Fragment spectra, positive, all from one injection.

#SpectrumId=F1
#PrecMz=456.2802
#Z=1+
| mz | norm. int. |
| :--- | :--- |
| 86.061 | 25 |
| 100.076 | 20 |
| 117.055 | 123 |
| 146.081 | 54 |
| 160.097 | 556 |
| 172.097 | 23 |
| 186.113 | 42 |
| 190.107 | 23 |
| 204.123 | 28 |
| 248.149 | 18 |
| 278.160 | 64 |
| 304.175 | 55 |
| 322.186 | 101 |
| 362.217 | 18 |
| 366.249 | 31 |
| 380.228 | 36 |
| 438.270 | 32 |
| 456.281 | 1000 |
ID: Tentative composition C20H42NO10+. Confidence 0.80. RT = 3.5 min.
Peak assignments: m/z 456.281 C20H42NO10+ precursor; m/z 438.270 C20H40NO9+ (loss of H2O); m/z 380.228 C17H34NO8+ (loss of C3H8O2); m/z 366.249 C17H36NO7+ (loss of C3H6O3); m/z 322.186 C14H28NO7+; m/z 278.160 C12H24NO6+; m/z 204.123 C9H18NO4+; m/z 190.107 C8H16NO4+; m/z 186.113 C9H16NO3+; m/z 172.097 C8H14NO3+; m/z 160.097 C7H14NO3+; m/z 146.081 C6H12NO3+; m/z 117.055 C5H9O3+; m/z 86.061 C4H8NO+

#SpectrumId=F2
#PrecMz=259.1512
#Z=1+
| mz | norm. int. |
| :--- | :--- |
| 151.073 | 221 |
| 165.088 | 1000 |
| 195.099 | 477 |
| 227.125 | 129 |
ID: C9H19N6O3+; most likely C9H18N6O3 as [M+H]+. No structure assigned. Likely class: Triazines. Confidence 0.97. RT = 3.1 min.
Ranked candidates for C9H18N6O3 [M+H]+: 0.45 COCNc1nc(NCOC)nc(NCOC)n1; 0.24 COCNc1nc(N)nc(N(COC)COC)n1; 0.31 not listed
Peak assignments: m/z 227.125 C8H15N6O2+ (loss of CH4O); m/z 195.099 C7H11N6O+ (loss of C2H8O2); m/z 165.088 C6H9N6+ (loss of C3H10O3)

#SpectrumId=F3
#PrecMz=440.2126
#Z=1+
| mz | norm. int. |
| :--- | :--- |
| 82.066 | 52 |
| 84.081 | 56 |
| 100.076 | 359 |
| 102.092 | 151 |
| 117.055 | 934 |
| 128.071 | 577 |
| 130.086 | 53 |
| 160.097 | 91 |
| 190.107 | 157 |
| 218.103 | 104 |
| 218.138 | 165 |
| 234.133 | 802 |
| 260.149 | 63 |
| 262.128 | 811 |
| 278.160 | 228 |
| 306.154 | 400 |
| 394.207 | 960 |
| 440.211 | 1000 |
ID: C18H34NO11+; most likely C18H33NO11 as [M+H]+. No structure assigned. Likely class: Carboxylic acids and derivatives. Confidence 0.92. RT = 3.5 min.
Peak assignments: m/z 440.211 C18H34NO11+ precursor; m/z 394.207 C17H32NO9+ (loss of CH2O2); m/z 306.154 C13H24NO7+; m/z 278.160 C12H24NO6+; m/z 262.128 C11H20NO6+; m/z 260.149 C12H22NO5+; m/z 234.133 C10H20NO5+; m/z 218.138 C10H20NO4+; m/z 218.103 C9H16NO5+; m/z 190.107 C8H16NO4+; m/z 160.097 C7H14NO3+; m/z 130.086 C6H12NO2+; m/z 128.071 C6H10NO2+; m/z 117.055 C5H9O3+; m/z 102.092 C5H12NO+; m/z 100.076 C5H10NO+; m/z 84.081 C5H10N+; m/z 82.066 C5H8N+

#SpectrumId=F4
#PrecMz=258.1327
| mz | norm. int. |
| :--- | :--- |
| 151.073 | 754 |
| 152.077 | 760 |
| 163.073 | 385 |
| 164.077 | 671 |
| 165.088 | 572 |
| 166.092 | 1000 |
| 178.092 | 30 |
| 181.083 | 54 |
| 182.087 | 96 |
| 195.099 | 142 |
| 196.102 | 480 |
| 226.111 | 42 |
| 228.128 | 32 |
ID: No confident match or formula. RT = 3.4 min

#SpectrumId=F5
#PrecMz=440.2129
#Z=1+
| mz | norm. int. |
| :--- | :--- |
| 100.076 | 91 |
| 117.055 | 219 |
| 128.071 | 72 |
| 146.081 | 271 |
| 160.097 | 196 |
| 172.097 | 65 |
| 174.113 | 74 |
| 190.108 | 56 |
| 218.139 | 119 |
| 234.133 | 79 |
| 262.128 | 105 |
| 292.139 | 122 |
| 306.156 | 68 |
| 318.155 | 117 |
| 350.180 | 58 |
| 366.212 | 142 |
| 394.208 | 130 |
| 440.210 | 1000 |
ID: Unknown. RT = 3.7 min

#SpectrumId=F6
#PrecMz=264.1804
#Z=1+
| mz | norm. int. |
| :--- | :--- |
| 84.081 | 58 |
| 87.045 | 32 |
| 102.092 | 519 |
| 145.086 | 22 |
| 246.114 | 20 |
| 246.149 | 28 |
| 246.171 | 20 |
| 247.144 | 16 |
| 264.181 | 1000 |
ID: Ion formula C12H26NO5+; adduct and structure open. Confidence 0.91. RT = 2.8 min.
Peak assignments: m/z 264.181 C12H26NO5+ precursor; m/z 145.086 C7H13O3+; m/z 102.092 C5H12NO+; m/z 87.045 C4H7O2+; m/z 84.081 C5H10N+

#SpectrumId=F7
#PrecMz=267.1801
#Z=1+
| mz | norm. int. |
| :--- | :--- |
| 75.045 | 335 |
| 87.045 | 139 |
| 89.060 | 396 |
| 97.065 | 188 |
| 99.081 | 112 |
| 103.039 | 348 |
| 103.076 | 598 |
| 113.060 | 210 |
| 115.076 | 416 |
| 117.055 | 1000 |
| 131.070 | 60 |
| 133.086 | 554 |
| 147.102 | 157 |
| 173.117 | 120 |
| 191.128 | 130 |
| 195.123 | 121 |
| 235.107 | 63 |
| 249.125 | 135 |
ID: C12H27O6+; most likely C12H26O6 as [M+H]+. No structure assigned. Confidence 0.88. RT = 3.3 min.
Ranked candidates for C12H26O6 [M+H]+: 0.07 1-[2,3-bis(2-hydroxypropoxy)propoxy]propan-2-ol, CC(O)COCC(COCC(C)O)OCC(C)O; 0.07 3-[2,3-bis(3-hydroxypropoxy)propoxy]propan-1-ol, OCCCOCC(COCCCO)OCCCO; 0.86 not listed
Peak assignments: m/z 195.123 C8H19O5+ (loss of C4H8O); m/z 191.128 C9H19O4+ (loss of C3H8O2); m/z 173.117 C9H17O3+ (loss of C3H10O3); m/z 147.102 C7H15O3+; m/z 133.086 C6H13O3+; m/z 131.070 C6H11O3+; m/z 117.055 C5H9O3+; m/z 115.076 C6H11O2+; m/z 113.060 C6H9O2+; m/z 103.076 C5H11O2+; m/z 103.039 C4H7O3+; m/z 99.081 C6H11O+; m/z 97.065 C6H9O+; m/z 89.060 C4H9O2+; m/z 87.045 C4H7O2+; m/z 75.045 C3H7O2+

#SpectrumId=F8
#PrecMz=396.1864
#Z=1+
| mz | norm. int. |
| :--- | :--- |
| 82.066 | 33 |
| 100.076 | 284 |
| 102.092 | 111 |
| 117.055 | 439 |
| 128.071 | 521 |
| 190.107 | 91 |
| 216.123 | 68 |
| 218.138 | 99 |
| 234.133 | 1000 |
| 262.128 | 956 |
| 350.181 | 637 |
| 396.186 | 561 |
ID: Ion formula C16H30NO10+; adduct and structure open. Likely class: Carboxylic acids and derivatives. Confidence 0.99. RT = 3.1 min.
Peak assignments: m/z 396.186 C16H30NO10+ precursor; m/z 350.181 C15H28NO8+ (loss of CH2O2); m/z 262.128 C11H20NO6+; m/z 234.133 C10H20NO5+; m/z 218.138 C10H20NO4+; m/z 216.123 C10H18NO4+; m/z 190.107 C8H16NO4+; m/z 128.071 C6H10NO2+; m/z 117.055 C5H9O3+; m/z 102.092 C5H12NO+; m/z 100.076 C5H10NO+

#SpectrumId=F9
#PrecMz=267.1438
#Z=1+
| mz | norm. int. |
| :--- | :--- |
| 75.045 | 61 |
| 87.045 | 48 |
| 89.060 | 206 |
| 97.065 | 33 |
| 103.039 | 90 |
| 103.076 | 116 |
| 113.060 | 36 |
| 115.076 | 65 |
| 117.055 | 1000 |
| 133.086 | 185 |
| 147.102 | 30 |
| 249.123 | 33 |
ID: C11H23O7+; most likely C11H22O7 as [M+H]+. No structure assigned. Likely class: Carboxylic acids and derivatives. Confidence 0.98. RT = 3.2 min.
Ranked candidates for C11H22O7 [M+H]+: 0.37 COC(=O)COCCOCCOCCOCCO; 0.63 not listed
Peak assignments: m/z 133.086 C6H13O3+; m/z 117.055 C5H9O3+; m/z 115.076 C6H11O2+; m/z 103.076 C5H11O2+; m/z 103.039 C4H7O3+; m/z 89.060 C4H9O2+; m/z 87.045 C4H7O2+; m/z 75.045 C3H7O2+

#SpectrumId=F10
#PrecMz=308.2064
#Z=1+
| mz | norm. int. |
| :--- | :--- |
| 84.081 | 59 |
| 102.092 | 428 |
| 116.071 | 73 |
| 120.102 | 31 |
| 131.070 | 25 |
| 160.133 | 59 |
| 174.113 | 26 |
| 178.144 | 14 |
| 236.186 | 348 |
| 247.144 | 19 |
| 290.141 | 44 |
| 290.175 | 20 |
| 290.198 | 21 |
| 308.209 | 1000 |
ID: Tentative composition C14H30NO6+. Confidence 0.53. RT = 3.0 min.
Peak assignments: m/z 308.209 C14H30NO6+ precursor; m/z 236.186 C11H26NO4+ (loss of C3H4O2); m/z 174.113 C8H16NO3+; m/z 160.133 C8H18NO2+; m/z 131.070 C6H11O3+; m/z 120.102 C5H14NO2+; m/z 116.071 C5H10NO2+; m/z 102.092 C5H12NO+; m/z 84.081 C5H10N+

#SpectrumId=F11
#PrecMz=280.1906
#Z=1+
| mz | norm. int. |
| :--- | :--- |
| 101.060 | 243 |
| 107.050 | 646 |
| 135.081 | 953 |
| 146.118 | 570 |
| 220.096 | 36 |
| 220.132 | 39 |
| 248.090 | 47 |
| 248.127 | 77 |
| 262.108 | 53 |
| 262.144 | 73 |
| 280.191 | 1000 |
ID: C16H26NO3+; most likely C16H25NO3 as [M+H]+. No structure assigned. Confidence 0.91. RT = 4.0 min.
Peak assignments: m/z 280.191 C16H26NO3+ precursor; m/z 146.118 C7H16NO2+; m/z 135.081 C9H11O+; m/z 107.050 C7H7O+; m/z 101.060 C5H9O2+

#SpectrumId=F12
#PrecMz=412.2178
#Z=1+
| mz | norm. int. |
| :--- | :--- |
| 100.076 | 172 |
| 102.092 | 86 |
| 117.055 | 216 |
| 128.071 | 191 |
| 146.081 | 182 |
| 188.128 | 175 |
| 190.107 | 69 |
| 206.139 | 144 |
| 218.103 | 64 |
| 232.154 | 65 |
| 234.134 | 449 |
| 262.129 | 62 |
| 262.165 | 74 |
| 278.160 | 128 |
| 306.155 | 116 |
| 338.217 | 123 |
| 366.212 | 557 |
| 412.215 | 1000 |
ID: Not annotated. RT = 2.7 min

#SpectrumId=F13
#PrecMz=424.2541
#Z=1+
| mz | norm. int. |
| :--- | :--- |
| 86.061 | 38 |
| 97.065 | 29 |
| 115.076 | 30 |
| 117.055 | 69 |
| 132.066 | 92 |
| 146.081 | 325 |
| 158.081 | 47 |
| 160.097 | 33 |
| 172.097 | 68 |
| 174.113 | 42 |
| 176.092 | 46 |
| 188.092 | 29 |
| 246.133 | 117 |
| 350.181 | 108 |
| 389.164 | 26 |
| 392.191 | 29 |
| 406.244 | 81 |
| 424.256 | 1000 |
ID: Level 4: C19H38NO9+. RT = 4.0 min.
Peak assignments: m/z 424.256 C19H38NO9+ precursor; m/z 406.244 C19H36NO8+ (loss of H2O); m/z 350.181 C15H28NO8+ (loss of C4H10O); m/z 246.133 C11H20NO5+; m/z 188.092 C8H14NO4+; m/z 176.092 C7H14NO4+; m/z 174.113 C8H16NO3+; m/z 172.097 C8H14NO3+; m/z 160.097 C7H14NO3+; m/z 158.081 C7H12NO3+; m/z 146.081 C6H12NO3+; m/z 132.066 C5H10NO3+; m/z 117.055 C5H9O3+; m/z 115.076 C6H11O2+; m/z 97.065 C6H9O+; m/z 86.061 C4H8NO+

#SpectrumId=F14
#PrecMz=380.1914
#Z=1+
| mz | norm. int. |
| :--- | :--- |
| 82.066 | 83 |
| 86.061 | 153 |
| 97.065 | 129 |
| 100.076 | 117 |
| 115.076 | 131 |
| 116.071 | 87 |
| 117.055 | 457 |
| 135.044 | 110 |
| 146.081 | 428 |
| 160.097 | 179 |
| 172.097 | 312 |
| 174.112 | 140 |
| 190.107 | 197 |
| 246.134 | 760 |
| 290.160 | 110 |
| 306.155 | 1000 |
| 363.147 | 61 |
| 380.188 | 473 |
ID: C16H30NO9+; most likely C16H29NO9 as [M+H]+. No structure assigned. Confidence 0.93. RT = 3.8 min.
Peak assignments: m/z 380.188 C16H30NO9+ precursor; m/z 306.155 C13H24NO7+ (loss of C3H6O2); m/z 290.160 C13H24NO6+ (loss of C3H6O3); m/z 246.134 C11H20NO5+; m/z 190.107 C8H16NO4+; m/z 174.112 C8H16NO3+; m/z 172.097 C8H14NO3+; m/z 160.097 C7H14NO3+; m/z 146.081 C6H12NO3+; m/z 135.044 C8H7O2+; m/z 117.055 C5H9O3+; m/z 116.071 C5H10NO2+; m/z 115.076 C6H11O2+; m/z 100.076 C5H10NO+; m/z 97.065 C6H9O+; m/z 86.061 C4H8NO+; m/z 82.066 C5H8N+

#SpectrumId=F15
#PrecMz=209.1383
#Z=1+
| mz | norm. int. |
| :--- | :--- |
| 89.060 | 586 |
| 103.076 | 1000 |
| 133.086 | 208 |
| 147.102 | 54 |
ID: Ion formula C9H21O5+; adduct and structure open. Likely class: Organooxygen compounds. Confidence 1.00. RT = 2.8 min.
Peak assignments: m/z 147.102 C7H15O3+ (loss of C2H6O2); m/z 133.086 C6H13O3+ (loss of C3H8O2); m/z 103.076 C5H11O2+; m/z 89.060 C4H9O2+

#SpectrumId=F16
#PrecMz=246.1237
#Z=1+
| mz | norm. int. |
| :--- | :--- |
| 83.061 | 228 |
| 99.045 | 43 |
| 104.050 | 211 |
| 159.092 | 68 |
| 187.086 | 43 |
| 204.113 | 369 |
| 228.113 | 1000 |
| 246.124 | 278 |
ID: 4-Acetamidoantipyrine, C13H15N3O2, [M+H]+, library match (level 2). SMILES CC(=O)Nc1c(C)n(C)n(-c2ccccc2)c1=O. Compound class: Organoheterocyclic compounds > Azoles. RT = 3.3 min.
Peak assignments: m/z 246.124 C13H16N3O2+ precursor; m/z 228.113 C13H14N3O+ (loss of H2O); m/z 204.113 C11H14N3O+ (loss of C2H2O); m/z 159.092 C10H11N2+ (loss of C3H5NO2); m/z 104.050 C7H6N+; m/z 83.061 C4H7N2+

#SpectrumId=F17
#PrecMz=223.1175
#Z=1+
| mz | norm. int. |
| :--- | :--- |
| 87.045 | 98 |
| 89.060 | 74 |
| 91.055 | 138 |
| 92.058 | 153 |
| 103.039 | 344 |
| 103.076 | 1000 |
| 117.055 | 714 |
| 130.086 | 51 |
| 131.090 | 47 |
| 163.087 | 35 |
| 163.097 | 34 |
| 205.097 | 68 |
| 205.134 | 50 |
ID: C9H19O6+; most likely C9H18O6 as [M+H]+. No structure assigned. Likely class: Carboxylic acids and derivatives. Confidence 0.96. RT = 2.9 min.
Peak assignments: m/z 117.055 C5H9O3+; m/z 103.076 C5H11O2+; m/z 103.039 C4H7O3+; m/z 91.055 C7H7+; m/z 89.060 C4H9O2+; m/z 87.045 C4H7O2+

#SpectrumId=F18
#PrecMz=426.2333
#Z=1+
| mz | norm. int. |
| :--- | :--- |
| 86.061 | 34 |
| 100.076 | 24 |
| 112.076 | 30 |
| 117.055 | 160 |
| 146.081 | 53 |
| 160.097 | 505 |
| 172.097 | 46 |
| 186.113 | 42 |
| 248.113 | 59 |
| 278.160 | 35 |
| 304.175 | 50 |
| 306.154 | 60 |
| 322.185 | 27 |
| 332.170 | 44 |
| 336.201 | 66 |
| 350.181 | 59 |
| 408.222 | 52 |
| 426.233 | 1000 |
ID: Tentative composition C18H36NO10+. Confidence 0.75. RT = 3.4 min.
Peak assignments: m/z 426.233 C18H36NO10+ precursor; m/z 408.222 C18H34NO9+ (loss of H2O); m/z 350.181 C15H28NO8+ (loss of C3H8O2); m/z 336.201 C15H30NO7+ (loss of C3H6O3); m/z 332.170 C15H26NO7+ (loss of C3H10O3); m/z 306.154 C13H24NO7+; m/z 304.175 C14H26NO6+; m/z 278.160 C12H24NO6+; m/z 248.113 C10H18NO6+; m/z 186.113 C9H16NO3+; m/z 172.097 C8H14NO3+; m/z 160.097 C7H14NO3+; m/z 146.081 C6H12NO3+; m/z 117.055 C5H9O3+; m/z 112.076 C6H10NO+; m/z 100.076 C5H10NO+; m/z 86.061 C4H8NO+

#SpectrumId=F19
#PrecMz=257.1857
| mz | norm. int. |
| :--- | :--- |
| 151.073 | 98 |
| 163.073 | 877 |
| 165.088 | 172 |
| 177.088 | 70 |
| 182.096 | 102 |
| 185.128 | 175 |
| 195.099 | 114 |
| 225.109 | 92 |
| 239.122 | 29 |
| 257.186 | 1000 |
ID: No confident match or formula. RT = 3.0 min

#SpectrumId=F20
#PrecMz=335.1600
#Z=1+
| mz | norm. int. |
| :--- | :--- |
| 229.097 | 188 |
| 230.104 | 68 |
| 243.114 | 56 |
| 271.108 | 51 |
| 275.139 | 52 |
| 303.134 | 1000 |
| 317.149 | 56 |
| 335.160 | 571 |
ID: Ion formula C17H23N2O5+; adduct and structure open. Confidence 0.90. RT = 3.9 min.
Peak assignments: m/z 335.160 C17H23N2O5+ precursor; m/z 303.134 C16H19N2O4+ (loss of CH4O); m/z 275.139 C15H19N2O3+ (loss of C2H4O2); m/z 271.108 C15H15N2O3+ (loss of C2H8O2); m/z 243.114 C14H15N2O2+ (loss of C3H8O3); m/z 229.097 C13H13N2O2+

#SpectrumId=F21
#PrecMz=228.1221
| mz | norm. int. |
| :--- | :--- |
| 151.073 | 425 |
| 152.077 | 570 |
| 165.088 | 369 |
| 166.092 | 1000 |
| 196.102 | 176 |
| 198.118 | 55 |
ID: No annotation. RT = 3.0 min

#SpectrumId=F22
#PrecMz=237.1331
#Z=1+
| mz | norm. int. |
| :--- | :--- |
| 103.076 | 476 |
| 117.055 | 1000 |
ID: C10H21O6+; most likely C10H20O6 as [M+H]+. No structure assigned. Likely class: Carboxylic acids and derivatives. Confidence 0.99. RT = 3.8 min.
Ranked candidates for C10H20O6 [M+H]+: 0.39 methyl 2-[2-[2-(2-methoxyethoxy)ethoxy]ethoxy]acetate, COCCOCCOCCOCC(=O)OC; 0.24 2-[2-(2-methoxyethoxy)ethoxy]ethyl 2-methoxyacetate, COCCOCCOCCOC(=O)COC; 0.37 not listed
Peak assignments: m/z 117.055 C5H9O3+; m/z 103.076 C5H11O2+

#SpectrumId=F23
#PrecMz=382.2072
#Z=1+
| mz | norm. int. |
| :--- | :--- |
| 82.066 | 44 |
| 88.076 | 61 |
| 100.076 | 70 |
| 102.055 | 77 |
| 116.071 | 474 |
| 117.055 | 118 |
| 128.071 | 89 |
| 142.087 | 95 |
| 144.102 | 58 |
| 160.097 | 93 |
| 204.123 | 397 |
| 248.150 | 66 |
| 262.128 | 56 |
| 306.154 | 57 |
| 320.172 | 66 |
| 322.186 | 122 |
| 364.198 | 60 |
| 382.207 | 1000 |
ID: C16H32NO9+; most likely C16H31NO9 as [M+H]+. No structure assigned. Confidence 0.73. RT = 3.1 min.
Peak assignments: m/z 382.207 C16H32NO9+ precursor; m/z 364.198 C16H30NO8+ (loss of H2O); m/z 322.186 C14H28NO7+ (loss of C2H4O2); m/z 320.172 C14H26NO7+ (loss of C2H6O2); m/z 306.154 C13H24NO7+ (loss of C3H8O2); m/z 262.128 C11H20NO6+; m/z 248.150 C11H22NO5+; m/z 204.123 C9H18NO4+; m/z 160.097 C7H14NO3+; m/z 144.102 C7H14NO2+; m/z 142.087 C7H12NO2+; m/z 128.071 C6H10NO2+; m/z 117.055 C5H9O3+; m/z 116.071 C5H10NO2+; m/z 102.055 C4H8NO2+; m/z 100.076 C5H10NO+; m/z 88.076 C4H10NO+; m/z 82.066 C5H8N+

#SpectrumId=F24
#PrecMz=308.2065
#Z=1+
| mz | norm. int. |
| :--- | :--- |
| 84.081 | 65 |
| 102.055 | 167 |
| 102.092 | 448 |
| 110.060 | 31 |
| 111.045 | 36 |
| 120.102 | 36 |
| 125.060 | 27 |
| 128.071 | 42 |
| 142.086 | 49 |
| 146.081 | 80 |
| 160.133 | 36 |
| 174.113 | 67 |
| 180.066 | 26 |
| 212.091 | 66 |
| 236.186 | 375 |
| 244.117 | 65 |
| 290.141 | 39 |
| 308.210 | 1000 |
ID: No annotation. RT = 3.2 min

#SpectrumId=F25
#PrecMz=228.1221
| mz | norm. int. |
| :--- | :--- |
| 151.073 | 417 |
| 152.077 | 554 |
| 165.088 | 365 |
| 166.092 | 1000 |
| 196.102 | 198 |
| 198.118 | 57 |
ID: Unassigned. RT = 2.9 min

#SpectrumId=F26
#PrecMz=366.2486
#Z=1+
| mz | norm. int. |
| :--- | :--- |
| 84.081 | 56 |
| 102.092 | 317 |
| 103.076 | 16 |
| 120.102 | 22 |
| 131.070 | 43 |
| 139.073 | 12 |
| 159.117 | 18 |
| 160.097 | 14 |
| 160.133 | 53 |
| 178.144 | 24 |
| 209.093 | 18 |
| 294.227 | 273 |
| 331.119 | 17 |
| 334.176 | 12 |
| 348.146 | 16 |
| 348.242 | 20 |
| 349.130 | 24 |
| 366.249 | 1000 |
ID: Tentative composition C17H36NO7+. Confidence 0.67. RT = 4.0 min.
Peak assignments: m/z 366.249 C17H36NO7+ precursor; m/z 294.227 C14H32NO5+ (loss of C3H4O2); m/z 178.144 C8H20NO3+; m/z 160.133 C8H18NO2+; m/z 160.097 C7H14NO3+; m/z 159.117 C12H15+; m/z 131.070 C6H11O3+; m/z 120.102 C5H14NO2+; m/z 103.076 C5H11O2+; m/z 102.092 C5H12NO+; m/z 84.081 C5H10N+

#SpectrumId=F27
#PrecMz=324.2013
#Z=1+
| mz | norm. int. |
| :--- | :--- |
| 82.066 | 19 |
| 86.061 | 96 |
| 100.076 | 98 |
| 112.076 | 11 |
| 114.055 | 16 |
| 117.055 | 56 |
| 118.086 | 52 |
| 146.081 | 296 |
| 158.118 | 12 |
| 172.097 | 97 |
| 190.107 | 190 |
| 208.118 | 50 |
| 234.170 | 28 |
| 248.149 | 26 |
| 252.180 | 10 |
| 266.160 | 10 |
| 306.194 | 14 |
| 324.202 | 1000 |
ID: Tentative composition C14H30NO7+. Confidence 0.82. RT = 2.9 min.
Peak assignments: m/z 324.202 C14H30NO7+ precursor; m/z 248.149 C11H22NO5+ (loss of C3H8O2); m/z 234.170 C11H24NO4+ (loss of C3H6O3); m/z 208.118 C8H18NO5+; m/z 190.107 C8H16NO4+; m/z 172.097 C8H14NO3+; m/z 146.081 C6H12NO3+; m/z 118.086 C5H12NO2+; m/z 117.055 C5H9O3+; m/z 114.055 C5H8NO2+; m/z 100.076 C5H10NO+; m/z 86.061 C4H8NO+; m/z 82.066 C5H8N+

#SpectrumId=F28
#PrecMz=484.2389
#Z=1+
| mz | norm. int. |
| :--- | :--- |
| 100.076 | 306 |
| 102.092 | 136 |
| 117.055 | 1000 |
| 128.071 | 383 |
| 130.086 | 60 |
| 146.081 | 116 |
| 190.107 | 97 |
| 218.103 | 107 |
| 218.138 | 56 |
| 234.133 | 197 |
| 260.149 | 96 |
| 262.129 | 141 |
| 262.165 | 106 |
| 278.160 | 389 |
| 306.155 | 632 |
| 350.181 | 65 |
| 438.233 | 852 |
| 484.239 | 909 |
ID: Ion formula C20H38NO12+; adduct and structure open. Likely class: Carboxylic acids and derivatives. Confidence 0.97. RT = 3.8 min.
Peak assignments: m/z 484.239 C20H38NO12+ precursor; m/z 438.233 C19H36NO10+ (loss of CH2O2); m/z 350.181 C15H28NO8+; m/z 306.155 C13H24NO7+; m/z 278.160 C12H24NO6+; m/z 262.165 C12H24NO5+; m/z 262.129 C11H20NO6+; m/z 260.149 C12H22NO5+; m/z 234.133 C10H20NO5+; m/z 218.103 C9H16NO5+; m/z 190.107 C8H16NO4+; m/z 146.081 C6H12NO3+; m/z 130.086 C6H12NO2+; m/z 128.071 C6H10NO2+; m/z 117.055 C5H9O3+; m/z 102.092 C5H12NO+; m/z 100.076 C5H10NO+

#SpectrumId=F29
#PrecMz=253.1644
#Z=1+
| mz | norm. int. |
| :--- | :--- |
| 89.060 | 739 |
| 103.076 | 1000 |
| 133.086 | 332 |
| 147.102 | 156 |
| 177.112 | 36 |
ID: Ion formula C11H25O6+; adduct and structure open. Likely class: Organooxygen compounds. Confidence 1.00. RT = 3.2 min.
Peak assignments: m/z 147.102 C7H15O3+; m/z 133.086 C6H13O3+; m/z 103.076 C5H11O2+; m/z 89.060 C4H9O2+

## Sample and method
Source given for the study: environmental samples
Instrument: Q Exactive
Preparation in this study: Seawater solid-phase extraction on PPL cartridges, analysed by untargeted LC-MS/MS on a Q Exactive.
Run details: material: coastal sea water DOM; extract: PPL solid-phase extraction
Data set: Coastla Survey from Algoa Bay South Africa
